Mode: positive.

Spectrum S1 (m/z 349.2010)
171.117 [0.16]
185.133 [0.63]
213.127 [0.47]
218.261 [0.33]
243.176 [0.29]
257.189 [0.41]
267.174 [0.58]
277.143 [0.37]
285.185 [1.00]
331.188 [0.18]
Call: Ion C20H29O5+, likely [M+H]+ of C20H28O5; structure open. Estimated probability 0.91. Observed at 7.3 min.
Peak formulas, by exact mass: 171.117 = C13H15+; 185.133 = C14H17+; 213.127 = C15H17O+; 243.176 = C17H23O+; 267.174 = C19H23O+ (loss of CH6O4); 277.143 = C16H21O4+ (loss of C4H8O); 285.185 = C19H25O2+ (loss of CH2O2 + H2O)

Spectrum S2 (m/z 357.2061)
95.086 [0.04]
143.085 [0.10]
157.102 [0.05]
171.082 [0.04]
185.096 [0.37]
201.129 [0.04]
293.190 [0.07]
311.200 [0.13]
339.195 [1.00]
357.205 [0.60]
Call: The ion is C22H29O4+. Estimated probability 1.00. Observed at 9.3 min.
Peak formulas, by exact mass: 143.085 = C11H11+; 157.102 = C12H13+; 171.082 = C12H11O+; 185.096 = C13H13O+; 293.190 = C21H25O+ (loss of CH2O2 + H2O); 311.200 = C21H27O2+ (loss of CH2O2); 339.195 = C22H27O3+ (loss of H2O); 357.205 = C22H29O4+ precursor

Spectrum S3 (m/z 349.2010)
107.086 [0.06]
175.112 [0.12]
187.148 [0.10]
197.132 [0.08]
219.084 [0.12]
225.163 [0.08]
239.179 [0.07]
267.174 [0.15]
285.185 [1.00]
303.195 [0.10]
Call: Ion C20H29O5+, likely [M+H]+ of C20H28O5; structure open. Estimated probability 0.94. Observed at 8.0 min.
Peak formulas, by exact mass: 107.086 = C8H11+; 175.112 = C12H15O+; 187.148 = C14H19+; 197.132 = C15H17+; 239.179 = C18H23+; 267.174 = C19H23O+ (loss of CH6O4); 285.185 = C19H25O2+ (loss of CH2O2 + H2O); 303.195 = C19H27O3+ (loss of CH2O2)

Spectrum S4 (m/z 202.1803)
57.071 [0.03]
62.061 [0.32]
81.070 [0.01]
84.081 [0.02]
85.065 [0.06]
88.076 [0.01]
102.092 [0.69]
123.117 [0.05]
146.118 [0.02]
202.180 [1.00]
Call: Putatively 4-Hydroxy-1-(2-hydroxyethyl)-2,2,6,6-tetramethylpiperidine (C11H23NO2, [M+H]+): CC1(C)CC(O)CC(C)(C)N1CCO. Observed at 0.6 min.
Peak formulas, by exact mass: 57.071 = C4H9+; 62.061 = C2H8NO+; 81.070 = C6H9+; 84.081 = C5H10N+ tetrahydropyridinium (piperidine type); 85.065 = C5H9O+; 88.076 = C4H10NO+; 102.092 = C5H12NO+; 123.117 = C9H15+ (loss of C2H9NO2); 146.118 = C7H16NO2+ (loss of C4H8); 202.180 = C11H24NO2+ precursor

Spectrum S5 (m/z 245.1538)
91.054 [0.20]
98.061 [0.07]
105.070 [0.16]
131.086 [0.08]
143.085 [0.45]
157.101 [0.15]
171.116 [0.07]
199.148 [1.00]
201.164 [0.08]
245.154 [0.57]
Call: The ion is C16H21O2+. Estimated probability 1.00. Observed at 7.1 min.
Possible structures (probability): Fenestrel, CCC1C(c2ccccc2)=CCC(C(=O)O)C1C as [M+H]+ (0.35); C=C1C(O)CCC2(C)CC3OC(=O)C4(CC4)C3CC12 as [M+H-H2O]+ (0.03); other (0.62)
Peak formulas, by exact mass: 91.054 = C7H7+; 105.070 = C8H9+; 131.086 = C10H11+; 143.085 = C11H11+; 157.101 = C12H13+ (loss of C4H8O2); 199.148 = C15H19+ (loss of CH2O2); 201.164 = C15H21+ (loss of CO2); 245.154 = C16H21O2+ precursor

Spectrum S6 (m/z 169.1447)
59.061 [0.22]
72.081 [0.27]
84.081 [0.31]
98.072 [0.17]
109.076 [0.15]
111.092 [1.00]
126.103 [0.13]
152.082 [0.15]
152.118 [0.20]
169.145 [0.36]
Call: The ion is C8H17N4+. Estimated probability 0.98. Observed at 14.4 min.
Peak formulas, by exact mass: 59.061 = C2H7N2+; 72.081 = C4H10N+ (loss of C4H7N3); 84.081 = C5H10N+ (loss of C3H7N3); 98.072 = C4H8N3+ (loss of C4H9N); 109.076 = C6H9N2+ (loss of C2H8N2); 111.092 = C6H11N2+ (loss of C2H6N2); 126.103 = C6H12N3+ (loss of C2H5N); 152.118 = C8H14N3+ (loss of NH3); 169.145 = C8H17N4+ precursor

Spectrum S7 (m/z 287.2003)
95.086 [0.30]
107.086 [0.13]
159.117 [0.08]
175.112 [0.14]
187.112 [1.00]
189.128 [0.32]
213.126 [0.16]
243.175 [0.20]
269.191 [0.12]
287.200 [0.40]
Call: The ion is C19H27O2+. Estimated probability 1.00. Observed at 9.3 min.
Peak formulas, by exact mass: 95.086 = C7H11+; 107.086 = C8H11+; 159.117 = C12H15+; 175.112 = C12H15O+; 187.112 = C13H15O+; 189.128 = C13H17O+ (loss of C6H10O); 243.175 = C17H23O+ (loss of C2H4O); 269.191 = C19H25O+ (loss of H2O); 287.200 = C19H27O2+ precursor

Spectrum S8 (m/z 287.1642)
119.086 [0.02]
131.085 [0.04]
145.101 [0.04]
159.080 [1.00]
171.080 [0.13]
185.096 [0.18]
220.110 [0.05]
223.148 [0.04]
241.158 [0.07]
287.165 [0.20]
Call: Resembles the [M+H]+ spectrum of 1,4a-dimethyl-9-oxo-7-propan-2-yl-3,4,10,10a-tetrahydro-2H-phenanthrene-1-carboxylic acid (CC(C)c1ccc2c(c1)C(=O)CC1C(C)(C(=O)O)CCCC21C, m/z 315.1955); the precursor differs by -C2H4. (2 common, 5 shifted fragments) That gives C18H22O3 ([M+H]+). Treat the relationship as a lead only. Observed at 9.1 min.
Peak formulas, by exact mass: 119.086 = C9H11+; 131.085 = C10H11+; 145.101 = C11H13+; 159.080 = C11H11O+; 171.080 = C12H11O+; 185.096 = C13H13O+; 223.148 = C17H19+ (loss of CH2O2 + H2O); 287.165 = C18H23O3+ precursor

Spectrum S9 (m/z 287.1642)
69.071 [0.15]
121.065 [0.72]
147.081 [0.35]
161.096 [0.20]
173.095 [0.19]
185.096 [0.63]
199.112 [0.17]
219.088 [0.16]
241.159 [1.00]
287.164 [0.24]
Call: The ion is C18H23O3+. Estimated probability 1.00. Observed at 7.5 min.
Peak formulas, by exact mass: 69.071 = C5H9+; 121.065 = C8H9O+; 147.081 = C10H11O+; 161.096 = C11H13O+; 173.095 = C12H13O+; 185.096 = C13H13O+; 199.112 = C14H15O+ (loss of C4H8O2); 241.159 = C17H21O+ (loss of CH2O2); 287.164 = C18H23O3+ precursor

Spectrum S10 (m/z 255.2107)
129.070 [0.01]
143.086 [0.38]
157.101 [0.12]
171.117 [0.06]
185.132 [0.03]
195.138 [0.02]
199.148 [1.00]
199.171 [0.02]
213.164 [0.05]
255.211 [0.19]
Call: The ion is C19H27+. Estimated probability 1.00. Observed at 8.4 min.
Peak formulas, by exact mass: 143.086 = C11H11+; 157.101 = C12H13+ (loss of C7H14); 171.117 = C13H15+ (loss of C6H12); 199.148 = C15H19+ (loss of C4H8); 213.164 = C16H21+ (loss of C3H6); 255.211 = C19H27+ precursor

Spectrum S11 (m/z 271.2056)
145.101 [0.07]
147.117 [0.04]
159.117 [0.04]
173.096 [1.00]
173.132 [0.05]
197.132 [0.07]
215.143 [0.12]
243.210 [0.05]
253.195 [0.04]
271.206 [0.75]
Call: The ion is C19H27O+. Estimated probability 1.00. Observed at 8.2 min.
Peak formulas, by exact mass: 145.101 = C11H13+; 147.117 = C11H15+; 173.096 = C12H13O+ (loss of C7H14); 173.132 = C13H17+ (loss of C6H10O); 197.132 = C15H17+ (loss of C4H10O); 215.143 = C15H19O+ (loss of C4H8); 253.195 = C19H25+ (loss of H2O); 271.206 = C19H27O+ precursor

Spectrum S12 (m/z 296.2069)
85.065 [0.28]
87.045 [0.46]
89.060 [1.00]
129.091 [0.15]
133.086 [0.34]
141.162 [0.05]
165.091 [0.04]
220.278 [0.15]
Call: The ion is C13H30NO6+. Estimated probability 1.00. Observed at 3.7 min.
Peak formulas, by exact mass: 85.065 = C5H9O+; 87.045 = C4H7O2+; 89.060 = C4H9O2+; 129.091 = C7H13O2+; 133.086 = C6H13O3+; 165.091 = C10H13O2+

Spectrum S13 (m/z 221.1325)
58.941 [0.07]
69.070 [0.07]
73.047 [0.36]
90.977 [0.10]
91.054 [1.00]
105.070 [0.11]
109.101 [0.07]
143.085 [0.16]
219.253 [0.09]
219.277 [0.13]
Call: The ion is C17H17+. Estimated probability 1.00. Observed at 9.6 min.
Peak formulas, by exact mass: 69.070 = C5H9+; 91.054 = C7H7+; 105.070 = C8H9+; 143.085 = C11H11+ (loss of C6H6)

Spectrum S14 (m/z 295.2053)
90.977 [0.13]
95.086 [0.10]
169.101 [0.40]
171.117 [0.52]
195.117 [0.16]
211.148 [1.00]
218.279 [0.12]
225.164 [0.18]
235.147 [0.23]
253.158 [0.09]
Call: The ion is C21H27O+. Estimated probability 0.98. Observed at 9.8 min.
Peak formulas, by exact mass: 95.086 = C7H11+; 169.101 = C13H13+; 171.117 = C13H15+; 195.117 = C15H15+; 211.148 = C16H19+ (loss of C5H8O); 225.164 = C17H21+ (loss of C4H6O)

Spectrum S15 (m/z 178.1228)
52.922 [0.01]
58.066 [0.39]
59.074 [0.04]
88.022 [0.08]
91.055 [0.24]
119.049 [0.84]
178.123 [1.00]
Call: The ion is C11H16NO+. Estimated probability 1.00. Observed at 0.6 min.
Possible structures for C11H16NO [M]+ (probability): (3-formylphenyl)methyl-trimethylazanium, C[N+](C)(C)Cc1cccc(C=O)c1 (0.34); (2-formylphenyl)methyl-trimethylazanium, C[N+](C)(C)Cc1ccccc1C=O (0.27); trimethyl(phenacyl)azanium, C[N+](C)(C)CC(=O)c1ccccc1 (0.16); (4-formylphenyl)methyl-trimethylazanium, C[N+](C)(C)Cc1ccc(C=O)cc1 (0.04); other (0.19)
Peak formulas, by exact mass: 58.066 = C3H8N+; 91.055 = C7H7+ (loss of C4H9NO); 119.049 = C8H7O+ (loss of C3H9N); 178.123 = C11H16NO+ precursor

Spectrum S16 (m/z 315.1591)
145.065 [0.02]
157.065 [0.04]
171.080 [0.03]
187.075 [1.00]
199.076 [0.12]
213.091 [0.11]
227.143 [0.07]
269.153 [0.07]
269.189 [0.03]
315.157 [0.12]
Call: The ion is C19H23O4+. Estimated probability 1.00. Observed at 7.7 min.
Peak formulas, by exact mass: 157.065 = C11H9O+; 187.075 = C12H11O2+; 199.076 = C13H11O2+; 213.091 = C14H13O2+; 227.143 = C16H19O+ (loss of C3H4O3); 269.153 = C18H21O2+ (loss of CH2O2); 315.157 = C19H23O4+ precursor

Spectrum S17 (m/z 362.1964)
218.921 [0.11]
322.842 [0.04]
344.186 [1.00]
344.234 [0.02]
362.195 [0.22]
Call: The ion is C20H28NO5+. Estimated probability 0.97. Observed at 4.6 min.
Peak formulas, by exact mass: 344.186 = C20H26NO4+ (loss of H2O); 362.195 = C20H28NO5+ precursor

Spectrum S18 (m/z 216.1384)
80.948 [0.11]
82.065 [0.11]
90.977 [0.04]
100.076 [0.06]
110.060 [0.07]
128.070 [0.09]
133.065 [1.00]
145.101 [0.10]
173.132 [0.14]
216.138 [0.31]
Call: Ion C14H18NO+, likely [M+H]+ of C14H17NO; structure open. Estimated probability 0.89. Observed at 9.2 min.
Peak formulas, by exact mass: 82.065 = C5H8N+; 100.076 = C5H10NO+; 110.060 = C6H8NO+; 133.065 = C9H9O+ (loss of C5H9N); 145.101 = C11H13+ (loss of C3H5NO); 173.132 = C13H17+ (loss of HNCO); 216.138 = C14H18NO+ precursor

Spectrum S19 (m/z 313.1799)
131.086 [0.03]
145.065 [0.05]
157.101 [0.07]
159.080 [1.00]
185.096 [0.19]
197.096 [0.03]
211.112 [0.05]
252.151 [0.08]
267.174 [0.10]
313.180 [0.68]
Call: The ion is C20H25O3+. Estimated probability 1.00. Observed at 7.4 min.
Peak formulas, by exact mass: 145.065 = C10H9O+; 157.101 = C12H13+; 159.080 = C11H11O+; 185.096 = C13H13O+; 211.112 = C15H15O+; 267.174 = C19H23O+ (loss of CH2O2); 313.180 = C20H25O3+ precursor

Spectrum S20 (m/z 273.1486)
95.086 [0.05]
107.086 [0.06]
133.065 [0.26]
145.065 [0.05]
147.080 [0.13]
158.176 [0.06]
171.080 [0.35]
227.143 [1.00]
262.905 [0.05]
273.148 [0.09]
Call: The ion is C17H21O3+. Estimated probability 1.00. Observed at 7.9 min.
Peak formulas, by exact mass: 95.086 = C7H11+; 107.086 = C8H11+; 133.065 = C9H9O+; 145.065 = C10H9O+; 147.080 = C10H11O+; 171.080 = C12H11O+; 227.143 = C16H19O+ (loss of CH2O2); 273.148 = C17H21O3+ precursor

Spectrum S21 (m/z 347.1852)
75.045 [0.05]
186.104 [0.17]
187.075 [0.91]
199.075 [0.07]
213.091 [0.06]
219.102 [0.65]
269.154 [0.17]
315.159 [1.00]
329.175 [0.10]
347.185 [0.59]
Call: The ion is C20H27O5+. Estimated probability 1.00. Observed at 8.0 min.
Peak formulas, by exact mass: 75.045 = C3H7O2+; 186.104 = C13H14O+•; 187.075 = C12H11O2+; 199.075 = C13H11O2+; 213.091 = C14H13O2+; 219.102 = C13H15O3+; 269.154 = C18H21O2+ (loss of C2H6O3); 315.159 = C19H23O4+ (loss of CH4O); 329.175 = C20H25O4+ (loss of H2O); 347.185 = C20H27O5+ precursor

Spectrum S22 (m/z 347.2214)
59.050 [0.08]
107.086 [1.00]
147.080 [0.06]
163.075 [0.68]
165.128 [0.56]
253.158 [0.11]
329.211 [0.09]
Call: Ion C21H31O4+, likely [M+H]+ of C21H30O4; structure open. Estimated probability 0.80. Observed at 9.7 min.
Peak formulas, by exact mass: 59.050 = C3H7O+; 107.086 = C8H11+; 147.080 = C10H11O+; 163.075 = C10H11O2+; 165.128 = C11H17O+; 253.158 = C18H21O+ (loss of C3H10O3); 329.211 = C21H29O3+ (loss of H2O)

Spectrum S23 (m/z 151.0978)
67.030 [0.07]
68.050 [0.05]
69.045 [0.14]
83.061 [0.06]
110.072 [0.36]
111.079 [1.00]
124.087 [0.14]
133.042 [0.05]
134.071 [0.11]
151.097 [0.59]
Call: The ion is C7H11N4+. Estimated probability 0.99. Observed at 11.1 min.
Peak formulas, by exact mass: 67.030 = C3H3N2+ (loss of C4H8N2); 68.050 = C4H6N+ (loss of C3H5N3); 69.045 = C3H5N2+ (loss of C4H6N2); 83.061 = C4H7N2+ (loss of C3H4N2); 110.072 = C5H8N3+ (loss of C2H3N); 124.087 = C6H10N3+ (loss of HCN); 134.071 = C7H8N3+ (loss of NH3); 151.097 = C7H11N4+ precursor

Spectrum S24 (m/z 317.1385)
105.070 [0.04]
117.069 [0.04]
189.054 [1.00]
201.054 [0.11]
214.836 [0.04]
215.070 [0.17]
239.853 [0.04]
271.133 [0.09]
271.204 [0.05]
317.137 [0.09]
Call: Ion C18H21O5+, likely [M+H]+ of C18H20O5; structure open. Estimated probability 0.83. Observed at 6.9 min.
Possible structures for C18H20O5 [M+H]+ (probability): CC1(C(=O)O)CCCC2(C)c3ccc(C(=O)O)cc3C(=O)CC12 (in silico) (0.15); other (0.85)
Peak formulas, by exact mass: 105.070 = C8H9+; 189.054 = C11H9O3+; 201.054 = C12H9O3+; 215.070 = C13H11O3+; 271.133 = C17H19O3+ (loss of CH2O2); 317.137 = C18H21O5+ precursor

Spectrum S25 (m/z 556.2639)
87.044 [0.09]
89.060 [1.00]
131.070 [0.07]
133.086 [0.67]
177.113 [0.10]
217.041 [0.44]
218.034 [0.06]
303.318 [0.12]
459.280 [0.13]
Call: The ion is C20H46NO14S+. Estimated probability 0.90. Observed at 3.6 min.
Peak formulas, by exact mass: 87.044 = C4H7O2+; 89.060 = C4H9O2+; 131.070 = C6H11O3+; 133.086 = C6H13O3+; 177.113 = C8H17O4+; 217.041 = C8H11NO4S+•; 218.034 = C4H12NO7S+; 459.280 = C20H43O11+ (loss of H3NO3S)

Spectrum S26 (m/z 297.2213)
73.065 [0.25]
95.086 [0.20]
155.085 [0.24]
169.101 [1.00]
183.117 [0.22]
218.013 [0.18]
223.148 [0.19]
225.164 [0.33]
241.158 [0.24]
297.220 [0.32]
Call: The ion is C21H29O+. Estimated probability 1.00. Observed at 7.5 min.
Peak formulas, by exact mass: 73.065 = C4H9O+; 95.086 = C7H11+; 155.085 = C12H11+; 169.101 = C13H13+; 183.117 = C14H15+; 223.148 = C17H19+ (loss of C4H10O); 225.164 = C17H21+ (loss of C4H8O); 241.158 = C17H21O+ (loss of C4H8); 297.220 = C21H29O+ precursor

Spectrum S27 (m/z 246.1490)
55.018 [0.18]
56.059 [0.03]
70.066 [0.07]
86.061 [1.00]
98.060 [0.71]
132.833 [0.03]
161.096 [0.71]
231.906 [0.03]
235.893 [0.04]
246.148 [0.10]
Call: Ion C15H20NO2+, likely [M+H]+ of C15H19NO2; structure open. Estimated probability 0.91. Observed at 7.0 min.
Peak formulas, by exact mass: 55.018 = C3H3O+; 70.066 = C4H8N+; 86.061 = C4H8NO+; 98.060 = C5H8NO+; 161.096 = C11H13O+ (loss of C4H7NO); 246.148 = C15H20NO2+ precursor

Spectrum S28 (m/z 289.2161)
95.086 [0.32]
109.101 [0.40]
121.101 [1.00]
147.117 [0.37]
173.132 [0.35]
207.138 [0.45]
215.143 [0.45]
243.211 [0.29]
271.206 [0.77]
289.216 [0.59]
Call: The ion is C19H29O2+. Estimated probability 1.00. Observed at 8.2 min.
Peak formulas, by exact mass: 95.086 = C7H11+; 109.101 = C8H13+; 121.101 = C9H13+; 147.117 = C11H15+; 173.132 = C13H17+; 207.138 = C13H19O2+ (loss of C6H10); 215.143 = C15H19O+ (loss of C4H10O); 243.211 = C18H27+ (loss of CH2O2); 271.206 = C19H27O+ (loss of H2O); 289.216 = C19H29O2+ precursor

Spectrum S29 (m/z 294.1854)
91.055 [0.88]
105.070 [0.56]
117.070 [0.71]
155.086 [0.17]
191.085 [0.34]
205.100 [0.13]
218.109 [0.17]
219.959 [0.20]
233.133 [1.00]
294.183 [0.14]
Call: The ion is C20H24NO+. Estimated probability 1.00. Observed at 6.1 min.
Peak formulas, by exact mass: 91.055 = C7H7+; 105.070 = C8H9+; 117.070 = C9H9+; 155.086 = C12H11+; 191.085 = C15H11+; 218.109 = C17H14+•; 233.133 = C18H17+ (loss of C2H7NO); 294.183 = C20H24NO+ precursor

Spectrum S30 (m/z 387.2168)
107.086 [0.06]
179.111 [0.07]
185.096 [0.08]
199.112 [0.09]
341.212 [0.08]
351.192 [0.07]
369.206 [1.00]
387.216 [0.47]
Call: The ion is C23H31O5+. Estimated probability 0.99. Observed at 7.4 min.
Peak formulas, by exact mass: 107.086 = C8H11+; 185.096 = C13H13O+; 199.112 = C14H15O+; 341.212 = C22H29O3+ (loss of CH2O2); 369.206 = C23H29O4+ (loss of H2O); 387.216 = C23H31O5+ precursor

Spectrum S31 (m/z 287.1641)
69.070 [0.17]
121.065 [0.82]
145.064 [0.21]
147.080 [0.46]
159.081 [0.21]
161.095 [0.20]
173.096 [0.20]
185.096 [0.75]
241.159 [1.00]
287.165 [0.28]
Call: The ion is C18H23O3+. Estimated probability 1.00. Observed at 8.0 min.
Peak formulas, by exact mass: 69.070 = C5H9+; 121.065 = C8H9O+; 145.064 = C10H9O+; 147.080 = C10H11O+; 159.081 = C11H11O+; 161.095 = C11H13O+; 173.096 = C12H13O+; 185.096 = C13H13O+; 241.159 = C17H21O+ (loss of CH2O2); 287.165 = C18H23O3+ precursor

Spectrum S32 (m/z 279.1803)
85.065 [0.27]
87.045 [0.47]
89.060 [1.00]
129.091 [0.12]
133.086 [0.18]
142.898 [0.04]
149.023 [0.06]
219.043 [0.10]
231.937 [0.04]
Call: Ion C13H27O6+, likely [M+H]+ of C13H26O6; structure open. Class: Organooxygen compounds. Estimated probability 0.97. Observed at 3.7 min.
Possible structures for C13H26O6 [M+H]+ (probability): C=CCOCCOCCOCCOCCOCCO (0.17); C=C(C)OCCOCCOCCOCCOCCO (0.03); other (0.80)
Peak formulas, by exact mass: 85.065 = C5H9O+; 87.045 = C4H7O2+; 89.060 = C4H9O2+; 129.091 = C7H13O2+; 133.086 = C6H13O3+

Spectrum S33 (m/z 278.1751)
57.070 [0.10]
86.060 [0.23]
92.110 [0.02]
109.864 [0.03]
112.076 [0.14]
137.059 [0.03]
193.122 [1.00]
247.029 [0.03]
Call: Ion C16H24NO3+, likely [M+H]+ of C16H23NO3; structure open. Estimated probability 0.82. Observed at 7.7 min.
Peak formulas, by exact mass: 57.070 = C4H9+; 86.060 = C4H8NO+; 112.076 = C6H10NO+; 193.122 = C12H17O2+ (loss of C4H7NO)

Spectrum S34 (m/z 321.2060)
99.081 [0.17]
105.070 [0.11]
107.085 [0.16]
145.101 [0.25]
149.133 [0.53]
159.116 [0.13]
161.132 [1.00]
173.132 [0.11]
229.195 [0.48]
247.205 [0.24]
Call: Ion C19H29O4+, likely [M+H]+ of C19H28O4; structure open. Estimated probability 0.93. Observed at 8.2 min.
Peak formulas, by exact mass: 99.081 = C6H11O+; 105.070 = C8H9+; 107.085 = C8H11+; 145.101 = C11H13+; 149.133 = C11H17+; 159.116 = C12H15+; 161.132 = C12H17+; 229.195 = C17H25+ (loss of C2H4O4)

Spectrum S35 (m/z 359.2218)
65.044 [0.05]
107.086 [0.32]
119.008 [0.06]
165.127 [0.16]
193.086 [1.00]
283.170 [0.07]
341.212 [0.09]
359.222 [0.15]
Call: The ion is C22H31O4+. Estimated probability 1.00. Observed at 7.9 min.
Peak formulas, by exact mass: 107.086 = C8H11+; 165.127 = C11H17O+; 193.086 = C11H13O3+; 283.170 = C19H23O2+ (loss of C3H8O2); 341.212 = C22H29O3+ (loss of H2O); 359.222 = C22H31O4+ precursor

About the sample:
Mass spectrometer: Q Exactive HF
Study design: Comparison of three solid phase extraction sorbents (C18, HLB, PPL) for extracting dissolved organic matter from river water for non-targeted LC-MS/MS. Two water types (RH2O and aH2O) were extracted with each sorbent, alongside blanks and a QC mix.
Run type: blank
Title: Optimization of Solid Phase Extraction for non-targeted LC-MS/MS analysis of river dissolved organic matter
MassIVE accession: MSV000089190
